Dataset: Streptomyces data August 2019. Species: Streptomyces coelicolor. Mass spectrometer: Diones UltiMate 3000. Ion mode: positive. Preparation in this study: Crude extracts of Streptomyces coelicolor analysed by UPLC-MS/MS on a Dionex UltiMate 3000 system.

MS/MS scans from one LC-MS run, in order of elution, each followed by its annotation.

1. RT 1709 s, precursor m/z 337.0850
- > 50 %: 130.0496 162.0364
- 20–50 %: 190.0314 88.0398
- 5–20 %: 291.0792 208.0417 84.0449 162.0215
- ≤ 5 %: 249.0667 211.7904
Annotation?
Likely formula C15H16N2O5S ([M+H]+, ion C15H17N2O5S+). Confidence 0.98.
Fragment ions: m/z 84.0449 C4H6NO+ | m/z 88.0398 C3H6NO2+ | m/z 130.0496 C5H8NO3+ | m/z 162.0215 C5H8NO3S+ | m/z 162.0364 C9H8NS+ | m/z 190.0314 C10H8NOS+ | m/z 208.0417 C10H10NO2S+ | m/z 291.0792 C14H15N2O3S+

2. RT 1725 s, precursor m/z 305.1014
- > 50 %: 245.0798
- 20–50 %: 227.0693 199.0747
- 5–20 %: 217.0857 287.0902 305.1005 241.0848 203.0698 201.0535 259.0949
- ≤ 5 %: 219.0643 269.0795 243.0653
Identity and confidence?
Likely formula C16H16O6 ([M+H]+, ion C16H17O6+). Confidence 0.84.
Chance of each structure for C16H16O6 [M+H]+: CC1(O)OC(CC(=O)O)CC2=Cc3cccc(O)c3C(=O)C21 (10%) | something else (90%)
Fragment ions: m/z 199.0747 C13H11O2+ | m/z 201.0535 C12H9O3+ | m/z 203.0698 C12H11O3+ | m/z 217.0857 C13H13O3+ | m/z 227.0693 C14H11O3+ | m/z 241.0848 C15H13O3+ | m/z 245.0798 C14H13O4+ | m/z 259.0949 C15H15O4+ | m/z 287.0902 C16H15O5+ | m/z 305.1005 precursor

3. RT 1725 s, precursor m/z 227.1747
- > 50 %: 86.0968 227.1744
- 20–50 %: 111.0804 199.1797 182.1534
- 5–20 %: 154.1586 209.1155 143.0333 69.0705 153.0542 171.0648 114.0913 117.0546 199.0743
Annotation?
Likely formula C12H22N2O2 ([M+H]+, ion C12H23N2O2+). Likely class: Carboxylic acids and derivatives. Confidence 0.99.
Chance of each structure for C12H22N2O2 [M+H]+: Cyclo(L-leucyl-leucyl), CC(C)CC1NC(=O)C(CC(C)C)NC1=O (16%) | Cyclo-(Leu-Ile), CCC(C)C1N=C(O)C(CC(C)C)N=C1O (7%) | cyclo(L-isoleucyl-isoleucyl), CCC(C)C1NC(=O)C(C(C)CC)NC1=O (3%) | something else (74%)
Fragment ions: m/z 69.0705 C5H9+ | m/z 86.0968 C5H12N+ | m/z 111.0804 C7H11O+ | m/z 114.0913 C6H12NO+ | m/z 154.1586 C10H20N+ | m/z 182.1534 C11H20NO+ | m/z 199.1797 C11H23N2O+ | m/z 227.1744 precursor

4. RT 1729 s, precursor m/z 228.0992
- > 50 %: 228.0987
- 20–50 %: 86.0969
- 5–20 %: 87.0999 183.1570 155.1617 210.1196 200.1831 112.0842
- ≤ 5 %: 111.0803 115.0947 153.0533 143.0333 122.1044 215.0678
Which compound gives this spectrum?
Not annotated.

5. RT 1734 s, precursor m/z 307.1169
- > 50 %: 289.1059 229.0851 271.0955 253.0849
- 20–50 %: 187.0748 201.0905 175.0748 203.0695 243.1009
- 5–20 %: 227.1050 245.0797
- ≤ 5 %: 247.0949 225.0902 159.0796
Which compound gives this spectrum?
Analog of Lactucin (C=C1C(=O)OC2C3C(CO)=CC(=O)C3=C(C)CC(O)C12); mass difference +30.0106, +CH2O. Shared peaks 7, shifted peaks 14. So [M+H]+ of C16H18O6. The link is tentative.
Fragment ions: m/z 159.0796 C11H11O+ | m/z 175.0748 C11H11O2+ | m/z 187.0748 C12H11O2+ | m/z 201.0905 C13H13O2+ | m/z 225.0902 C15H13O2+ | m/z 227.1050 C15H15O2+ | m/z 229.0851 C14H13O3+ | m/z 243.1009 C15H15O3+ | m/z 247.0949 C14H15O4+ | m/z 253.0849 C16H13O3+ | m/z 271.0955 C16H15O4+ | m/z 289.1059 C16H17O5+

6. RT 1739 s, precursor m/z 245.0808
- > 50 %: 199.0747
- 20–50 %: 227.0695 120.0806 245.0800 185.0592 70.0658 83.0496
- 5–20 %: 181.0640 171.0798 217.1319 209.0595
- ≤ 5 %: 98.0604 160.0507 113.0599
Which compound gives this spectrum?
Ion C14H13O4+; neutral C14H12O4, RDBE 9; structure open.
Fragment ions: m/z 83.0496 C5H7O+ | m/z 171.0798 C12H11O+ | m/z 181.0640 C13H9O+ | m/z 185.0592 C12H9O2+ | m/z 199.0747 C13H11O2+ | m/z 209.0595 C14H9O2+ | m/z 227.0695 C14H11O3+ | m/z 245.0800 precursor

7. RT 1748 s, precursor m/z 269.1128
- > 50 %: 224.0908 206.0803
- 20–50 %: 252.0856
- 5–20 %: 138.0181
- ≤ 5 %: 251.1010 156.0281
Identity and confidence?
Likely formula C12H16N2O5 ([M+H]+, ion C12H17N2O5+). Confidence 0.95.
Fragment ions: m/z 138.0181 C6H4NO3+ | m/z 206.0803 C11H12NO3+ | m/z 224.0908 C11H14NO4+ | m/z 252.0856 C12H14NO5+

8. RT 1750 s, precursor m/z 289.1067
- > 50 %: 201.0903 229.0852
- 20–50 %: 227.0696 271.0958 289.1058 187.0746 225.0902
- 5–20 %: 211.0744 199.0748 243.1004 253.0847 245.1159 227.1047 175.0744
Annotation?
Ion formula C16H17O5+; adduct and structure open. Confidence 1.00.
Chance of each structure for C16H16O5 [M+H]+: 5-Deoxodihydrokalafungin, CC1OC(CC(=O)O)CC2=C1C(=O)c1c(O)cccc1C2 (18%) | something else (82%)
Fragment ions: m/z 175.0744 C11H11O2+ | m/z 187.0746 C12H11O2+ | m/z 199.0748 C13H11O2+ | m/z 201.0903 C13H13O2+ | m/z 211.0744 C14H11O2+ | m/z 225.0902 C15H13O2+ | m/z 227.0696 C14H11O3+ | m/z 227.1047 C15H15O2+ | m/z 229.0852 C14H13O3+ | m/z 243.1004 C15H15O3+ | m/z 245.1159 C15H17O3+ | m/z 253.0847 C16H13O3+ | m/z 271.0958 C16H15O4+ | m/z 289.1058 precursor

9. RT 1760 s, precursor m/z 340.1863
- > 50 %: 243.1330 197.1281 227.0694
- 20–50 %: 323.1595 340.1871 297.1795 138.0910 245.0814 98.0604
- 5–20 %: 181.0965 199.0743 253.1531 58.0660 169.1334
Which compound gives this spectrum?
Ion formula C16H26N3O5+; adduct and structure open. Confidence 0.95.
Fragment ions: m/z 58.0660 C3H8N+ | m/z 98.0604 C5H8NO+ | m/z 138.0910 C8H12NO+ | m/z 169.1334 C9H17N2O+ | m/z 181.0965 C9H13N2O2+ | m/z 197.1281 C10H17N2O2+ | m/z 199.0743 C13H11O2+ | m/z 243.1330 C11H19N2O4+ | m/z 253.1531 C13H21N2O3+ | m/z 297.1795 C15H25N2O4+ | m/z 323.1595 C16H23N2O5+ | m/z 340.1871 precursor

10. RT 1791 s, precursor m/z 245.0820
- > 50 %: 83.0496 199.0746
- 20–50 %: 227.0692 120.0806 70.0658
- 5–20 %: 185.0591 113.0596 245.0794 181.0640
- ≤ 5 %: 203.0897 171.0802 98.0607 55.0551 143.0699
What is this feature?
Best formula C14H12O4 as [M+H]+; not identified further.
Fragment ions: m/z 55.0551 C4H7+ | m/z 83.0496 C5H7O+ | m/z 113.0596 C6H9O2+ | m/z 171.0802 C12H11O+ | m/z 181.0640 C13H9O+ | m/z 185.0591 C12H9O2+ | m/z 199.0746 C13H11O2+ | m/z 227.0692 C14H11O3+ | m/z 245.0794 precursor

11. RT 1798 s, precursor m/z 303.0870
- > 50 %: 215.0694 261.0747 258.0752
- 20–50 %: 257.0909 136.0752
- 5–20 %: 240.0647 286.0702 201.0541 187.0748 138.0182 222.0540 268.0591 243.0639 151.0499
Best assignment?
Not annotated.

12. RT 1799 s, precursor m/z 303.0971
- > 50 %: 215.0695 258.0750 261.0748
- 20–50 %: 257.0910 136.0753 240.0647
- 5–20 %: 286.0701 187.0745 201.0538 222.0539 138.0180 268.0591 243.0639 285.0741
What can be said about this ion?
Likely formula C15H14N2O5 ([M+H]+, ion C15H15N2O5+). Confidence 0.93.
Chance of each structure for C15H14N2O5 [M+H]+: O=C(NC(Cc1ccc(O)cc1)C(=O)O)c1ccc[nH]c1=O (in silico) (9%) | O=C(NC(Cc1ccc(O)cc1)C(=O)O)c1ncccc1O (4%) | something else (87%)
Fragment ions: m/z 136.0753 C8H10NO+ | m/z 138.0180 C6H4NO3+ | m/z 187.0745 C12H11O2+ | m/z 201.0538 C12H9O3+ | m/z 215.0695 C13H11O3+ | m/z 222.0539 C14H8NO2+ | m/z 240.0647 C14H10NO3+ | m/z 243.0639 C14H11O4+ | m/z 257.0910 C14H13N2O3+ | m/z 258.0750 C14H12NO4+ | m/z 261.0748 C14H13O5+ | m/z 268.0591 C15H10NO4+ | m/z 286.0701 C15H12NO5+

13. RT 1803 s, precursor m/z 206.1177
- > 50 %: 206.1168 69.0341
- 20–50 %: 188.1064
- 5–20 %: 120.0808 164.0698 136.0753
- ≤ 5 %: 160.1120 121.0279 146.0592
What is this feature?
Ion formula C12H16NO2+; adduct and structure open. Confidence 1.00.
Fragment ions: m/z 69.0341 C4H5O+ | m/z 120.0808 C8H10N+ | m/z 136.0753 C8H10NO+ | m/z 160.1120 C11H14N+ | m/z 164.0698 C9H10NO2+ | m/z 188.1064 C12H14NO+ | m/z 206.1168 precursor

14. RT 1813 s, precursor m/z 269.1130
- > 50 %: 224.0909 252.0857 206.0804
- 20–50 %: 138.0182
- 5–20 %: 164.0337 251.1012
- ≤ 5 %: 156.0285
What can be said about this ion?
Likely formula C12H16N2O5 ([M+H]+, ion C12H17N2O5+). Confidence 0.95.
Fragment ions: m/z 138.0182 C6H4NO3+ | m/z 164.0337 C8H6NO3+ | m/z 206.0804 C11H12NO3+ | m/z 224.0909 C11H14NO4+ | m/z 251.1012 C12H15N2O4+ | m/z 252.0857 C12H14NO5+

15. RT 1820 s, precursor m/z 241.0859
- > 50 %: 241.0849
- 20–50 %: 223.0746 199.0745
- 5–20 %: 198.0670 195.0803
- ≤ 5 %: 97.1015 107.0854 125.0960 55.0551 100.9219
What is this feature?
Likely formula C15H12O3 ([M+H]+, ion C15H13O3+). Confidence 0.87.
Fragment ions: m/z 55.0551 C4H7+ | m/z 195.0803 C14H11O+ | m/z 198.0670 C13H10O2+• | m/z 199.0745 C13H11O2+ | m/z 223.0746 C15H11O2+ | m/z 241.0849 precursor

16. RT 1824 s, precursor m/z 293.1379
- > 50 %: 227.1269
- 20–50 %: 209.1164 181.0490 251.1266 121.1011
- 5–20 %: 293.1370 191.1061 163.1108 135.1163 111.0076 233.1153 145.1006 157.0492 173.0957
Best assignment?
Likely formula C16H20O5 ([M+H]+, ion C16H21O5+). Confidence 0.87.
Fragment ions: m/z 111.0076 C5H3O3+ | m/z 121.1011 C9H13+ | m/z 135.1163 C10H15+ | m/z 145.1006 C11H13+ | m/z 157.0492 C7H9O4+ | m/z 163.1108 C11H15O+ | m/z 173.0957 C12H13O+ | m/z 181.0490 C9H9O4+ | m/z 191.1061 C12H15O2+ | m/z 209.1164 C12H17O3+ | m/z 227.1269 C12H19O4+ | m/z 233.1153 C14H17O3+ | m/z 251.1266 C14H19O4+ | m/z 293.1370 precursor

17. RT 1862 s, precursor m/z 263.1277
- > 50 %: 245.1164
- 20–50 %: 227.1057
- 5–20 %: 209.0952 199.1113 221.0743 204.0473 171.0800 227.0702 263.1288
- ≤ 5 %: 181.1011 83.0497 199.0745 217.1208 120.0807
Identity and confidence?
Ion formula C15H19O4+; adduct and structure open. Confidence 1.00.
Fragment ions: m/z 83.0497 C5H7O+ | m/z 171.0800 C12H11O+ | m/z 181.1011 C14H13+ | m/z 199.1113 C14H15O+ | m/z 209.0952 C15H13O+ | m/z 227.1057 C15H15O2+ | m/z 245.1164 C15H17O3+ | m/z 263.1288 precursor

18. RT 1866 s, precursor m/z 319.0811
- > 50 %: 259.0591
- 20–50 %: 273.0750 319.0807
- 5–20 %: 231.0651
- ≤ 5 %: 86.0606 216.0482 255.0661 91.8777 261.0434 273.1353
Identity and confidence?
Likely formula C16H14O7 ([M+H]+, ion C16H15O7+). Confidence 0.97.
Chance of each structure for C16H14O7 [M+H]+: COC(=O)C1c2c(oc3cc(CO)cc(O)c3c2=O)C=CC1O (38%) | conioxepinol A, COC(=O)C1c2c(oc3cc(C)cc(O)c3c2=O)OC=CC1O (11%) | something else (51%)
Fragment ions: m/z 231.0651 C13H11O4+ | m/z 259.0591 C14H11O5+ | m/z 273.0750 C15H13O5+ | m/z 319.0807 precursor

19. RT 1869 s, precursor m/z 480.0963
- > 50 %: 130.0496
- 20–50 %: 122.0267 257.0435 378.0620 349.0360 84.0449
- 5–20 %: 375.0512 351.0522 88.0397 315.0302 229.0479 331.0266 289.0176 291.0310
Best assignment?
Likely formula C21H21NO10S ([M+H]+, ion C21H22NO10S+). Confidence 0.98.
Fragment ions: m/z 84.0449 C4H6NO+ | m/z 88.0397 C3H6NO2+ | m/z 122.0267 C3H8NO2S+ | m/z 130.0496 C5H8NO3+ | m/z 229.0479 C13H9O4+ | m/z 257.0435 C14H9O5+ | m/z 291.0310 C14H11O5S+ | m/z 315.0302 C16H11O5S+ | m/z 331.0266 C16H11O6S+ | m/z 349.0360 C16H13O7S+ | m/z 351.0522 C16H15O7S+

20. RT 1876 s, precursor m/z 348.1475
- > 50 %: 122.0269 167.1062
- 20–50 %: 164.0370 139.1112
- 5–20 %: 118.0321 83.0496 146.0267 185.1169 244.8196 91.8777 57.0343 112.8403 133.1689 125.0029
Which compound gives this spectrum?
Likely formula C15H25NO6S ([M+H]+, ion C15H26NO6S+). Likely class: Carboxylic acids and derivatives. Confidence 0.94.
Fragment ions: m/z 57.0343 C3H5O+ | m/z 83.0496 C5H7O+ | m/z 118.0321 C4H8NOS+ | m/z 122.0269 C3H8NO2S+ | m/z 139.1112 C9H15O+ | m/z 146.0267 C5H8NO2S+ | m/z 164.0370 C5H10NO3S+ | m/z 167.1062 C10H15O2+ | m/z 185.1169 C10H17O3+

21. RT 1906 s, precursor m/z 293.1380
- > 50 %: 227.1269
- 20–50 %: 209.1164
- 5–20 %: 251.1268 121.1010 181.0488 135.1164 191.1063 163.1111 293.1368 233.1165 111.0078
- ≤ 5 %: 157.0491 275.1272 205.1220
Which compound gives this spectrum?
Ion formula C16H21O5+; adduct and structure open. Confidence 0.99.
Fragment ions: m/z 111.0078 C5H3O3+ | m/z 121.1010 C9H13+ | m/z 135.1164 C10H15+ | m/z 157.0491 C7H9O4+ | m/z 163.1111 C11H15O+ | m/z 181.0488 C9H9O4+ | m/z 191.1063 C12H15O2+ | m/z 209.1164 C12H17O3+ | m/z 227.1269 C12H19O4+ | m/z 233.1165 C14H17O3+ | m/z 251.1268 C14H19O4+ | m/z 293.1368 precursor

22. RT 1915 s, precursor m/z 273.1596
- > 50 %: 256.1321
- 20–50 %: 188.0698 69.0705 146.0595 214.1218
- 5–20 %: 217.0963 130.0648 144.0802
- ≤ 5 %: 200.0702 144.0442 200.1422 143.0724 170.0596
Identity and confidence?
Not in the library, but it fragments like Tryptophan butyl ester (CCCCOC(=O)C(N)Cc1c[nH]c2ccccc12) offset by +12.0000 = +C. 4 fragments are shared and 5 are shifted. Ion C16H21N2O2+, neutral C16H20N2O2. The scaffold is a hypothesis.
Fragment ions: m/z 69.0705 C5H9+ | m/z 130.0648 C9H8N+ | m/z 144.0802 C10H10N+ | m/z 146.0595 C9H8NO+ | m/z 170.0596 C11H8NO+ | m/z 188.0698 C11H10NO2+ | m/z 200.0702 C12H10NO2+ | m/z 214.1218 C14H16NO+ | m/z 256.1321 C16H18NO2+

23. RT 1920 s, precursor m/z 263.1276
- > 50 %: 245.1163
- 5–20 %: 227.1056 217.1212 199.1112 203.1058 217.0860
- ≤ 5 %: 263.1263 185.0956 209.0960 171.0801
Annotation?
Likely formula C15H18O4 ([M+H]+, ion C15H19O4+). Confidence 0.97.
Fragment ions: m/z 199.1112 C14H15O+ | m/z 203.1058 C13H15O2+ | m/z 217.0860 C13H13O3+ | m/z 217.1212 C14H17O2+ | m/z 227.1056 C15H15O2+ | m/z 245.1163 C15H17O3+ | m/z 263.1263 precursor

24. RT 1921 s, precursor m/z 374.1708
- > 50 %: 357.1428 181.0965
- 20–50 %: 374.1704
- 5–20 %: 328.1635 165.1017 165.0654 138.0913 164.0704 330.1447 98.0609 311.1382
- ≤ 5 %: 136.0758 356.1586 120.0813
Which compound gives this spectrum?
Ion formula C19H24N3O5+; adduct and structure open. Confidence 0.98.
Fragment ions: m/z 120.0813 C8H10N+ | m/z 136.0758 C8H10NO+ | m/z 138.0913 C8H12NO+ | m/z 164.0704 C9H10NO2+ | m/z 165.0654 C8H9N2O2+ | m/z 165.1017 C9H13N2O+ | m/z 181.0965 C9H13N2O2+ | m/z 311.1382 C18H19N2O3+ | m/z 328.1635 C18H22N3O3+ | m/z 330.1447 C17H20N3O4+ | m/z 356.1586 C19H22N3O4+ | m/z 357.1428 C19H21N2O5+ | m/z 374.1704 precursor

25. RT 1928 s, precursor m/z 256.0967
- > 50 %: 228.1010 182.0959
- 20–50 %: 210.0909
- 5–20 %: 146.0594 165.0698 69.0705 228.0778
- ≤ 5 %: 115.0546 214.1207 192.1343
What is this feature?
Likely formula C15H13NO3 ([M+H]+, ion C15H14NO3+). Confidence 0.79.
Chance of each structure for C15H13NO3 [M+H]+: O=Cc1ccc2n1C(Cc1ccccc1)C(=O)OC2 (31%) | something else (69%)
Fragment ions: m/z 69.0705 C5H9+ | m/z 115.0546 C9H7+ | m/z 146.0594 C9H8NO+ | m/z 165.0698 C13H9+ | m/z 182.0959 C13H12N+ | m/z 210.0909 C14H12NO+ | m/z 228.1010 C14H14NO2+

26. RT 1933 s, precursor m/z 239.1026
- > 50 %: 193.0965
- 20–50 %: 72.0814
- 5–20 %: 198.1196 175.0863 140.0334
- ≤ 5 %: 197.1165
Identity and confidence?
Likely formula C11H14N2O4 ([M+H]+, ion C11H15N2O4+). Likely class: Carboxylic acids and derivatives. Confidence 0.96.
Chance of each structure for C11H14N2O4 [M+H]+: CC(C)C(NC(=O)c1cccc(=O)[nH]1)C(=O)O (8%) | CC(C)C(NC(=O)c1ccc[nH]c1=O)C(=O)O (5%) | something else (87%)
Fragment ions: m/z 72.0814 C4H10N+ | m/z 140.0334 C6H6NO3+ | m/z 175.0863 C10H11N2O+ | m/z 193.0965 C10H13N2O2+

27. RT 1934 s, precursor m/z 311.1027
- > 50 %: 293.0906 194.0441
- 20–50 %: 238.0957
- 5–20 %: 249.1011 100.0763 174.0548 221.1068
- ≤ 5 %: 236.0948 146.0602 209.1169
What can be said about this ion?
Likely formula C17H14N2O4 ([M+H]+, ion C17H15N2O4+). Confidence 0.90.
Fragment ions: m/z 174.0548 C10H8NO2+ | m/z 194.0441 C9H8NO4+ | m/z 221.1068 C15H13N2+ | m/z 249.1011 C16H13N2O+ | m/z 293.0906 C17H13N2O3+

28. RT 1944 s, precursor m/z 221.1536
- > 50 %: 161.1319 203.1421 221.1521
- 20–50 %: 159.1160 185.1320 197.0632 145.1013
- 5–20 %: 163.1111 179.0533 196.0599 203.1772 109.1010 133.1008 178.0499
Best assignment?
Ion formula C14H21O2+; adduct and structure open. Confidence 1.00.
Fragment ions: m/z 109.1010 C8H13+ | m/z 133.1008 C10H13+ | m/z 145.1013 C11H13+ | m/z 159.1160 C12H15+ | m/z 161.1319 C12H17+ | m/z 163.1111 C11H15O+ | m/z 185.1320 C14H17+ | m/z 203.1421 C14H19O+ | m/z 221.1521 precursor

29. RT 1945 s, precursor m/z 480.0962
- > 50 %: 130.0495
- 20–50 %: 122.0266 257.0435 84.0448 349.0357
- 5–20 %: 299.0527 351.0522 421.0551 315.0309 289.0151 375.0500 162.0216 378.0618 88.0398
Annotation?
Likely formula C21H21NO10S ([M+H]+, ion C21H22NO10S+). Confidence 0.97.
Fragment ions: m/z 84.0448 C4H6NO+ | m/z 88.0398 C3H6NO2+ | m/z 122.0266 C3H8NO2S+ | m/z 130.0495 C5H8NO3+ | m/z 162.0216 C5H8NO3S+ | m/z 257.0435 C14H9O5+ | m/z 289.0151 C14H9O5S+ | m/z 315.0309 C16H11O5S+ | m/z 351.0522 C16H15O7S+ | m/z 421.0551 C19H17O9S+

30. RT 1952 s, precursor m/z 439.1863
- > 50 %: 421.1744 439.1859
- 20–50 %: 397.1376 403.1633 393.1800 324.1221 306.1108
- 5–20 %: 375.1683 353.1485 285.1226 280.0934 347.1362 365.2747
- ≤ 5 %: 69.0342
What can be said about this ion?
Best ion formula, uncertain: C24H27N2O6+. Confidence 0.57.
Fragment ions: m/z 69.0342 C4H5O+ | m/z 285.1226 C16H17N2O3+ | m/z 306.1108 C19H16NO3+ | m/z 324.1221 C19H18NO4+ | m/z 347.1362 C21H19N2O3+ | m/z 353.1485 C20H21N2O4+ | m/z 375.1683 C23H23N2O3+ | m/z 393.1800 C23H25N2O4+ | m/z 397.1376 C21H21N2O6+ | m/z 403.1633 C24H23N2O4+ | m/z 421.1744 C24H25N2O5+ | m/z 439.1859 precursor

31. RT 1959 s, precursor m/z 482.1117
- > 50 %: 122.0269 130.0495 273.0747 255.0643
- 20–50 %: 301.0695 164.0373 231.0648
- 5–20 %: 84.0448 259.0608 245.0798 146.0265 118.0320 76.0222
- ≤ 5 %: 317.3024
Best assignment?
Likely formula C21H23NO10S ([M+H]+, ion C21H24NO10S+). Confidence 0.98.
Chance of each structure for C21H23NO10S [M+H]+: CC(=O)NC(CSC12CC(CC(=O)O)OC(C)C1(O)C(=O)c1c(O)cccc1C2=O)C(=O)O (19%) | something else (81%)
Fragment ions: m/z 76.0222 C2H6NS+ | m/z 84.0448 C4H6NO+ | m/z 118.0320 C4H8NOS+ | m/z 122.0269 C3H8NO2S+ | m/z 130.0495 C5H8NO3+ | m/z 146.0265 C5H8NO2S+ | m/z 164.0373 C5H10NO3S+ | m/z 231.0648 C13H11O4+ | m/z 245.0798 C14H13O4+ | m/z 255.0643 C15H11O4+ | m/z 259.0608 C14H11O5+ | m/z 273.0747 C15H13O5+ | m/z 301.0695 C16H13O6+

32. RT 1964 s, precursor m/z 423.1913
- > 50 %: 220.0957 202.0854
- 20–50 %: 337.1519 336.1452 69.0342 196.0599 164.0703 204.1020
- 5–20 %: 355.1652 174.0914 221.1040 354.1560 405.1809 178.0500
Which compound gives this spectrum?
Likely formula C24H26N2O5 ([M+H]+, ion C24H27N2O5+). Confidence 0.91.
Fragment ions: m/z 69.0342 C4H5O+ | m/z 164.0703 C9H10NO2+ | m/z 174.0914 C11H12NO+ | m/z 178.0500 C9H8NO3+ | m/z 196.0599 C9H10NO4+ | m/z 202.0854 C12H12NO2+ | m/z 204.1020 C12H14NO2+ | m/z 220.0957 C12H14NO3+ | m/z 221.1040 C12H15NO3+• | m/z 336.1452 C20H20N2O3+• | m/z 337.1519 C20H21N2O3+ | m/z 354.1560 C20H22N2O4+• | m/z 355.1652 C20H23N2O4+ | m/z 405.1809 C24H25N2O4+

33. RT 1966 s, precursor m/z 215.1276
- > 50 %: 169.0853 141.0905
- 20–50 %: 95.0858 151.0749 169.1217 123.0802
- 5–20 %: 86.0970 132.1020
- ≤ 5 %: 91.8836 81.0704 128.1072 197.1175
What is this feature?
Likely formula C11H18O4 ([M+H]+, ion C11H19O4+). Confidence 0.99.
Fragment ions: m/z 95.0858 C7H11+ | m/z 123.0802 C8H11O+ | m/z 141.0905 C8H13O2+ | m/z 151.0749 C9H11O2+ | m/z 169.0853 C9H13O3+ | m/z 169.1217 C10H17O2+
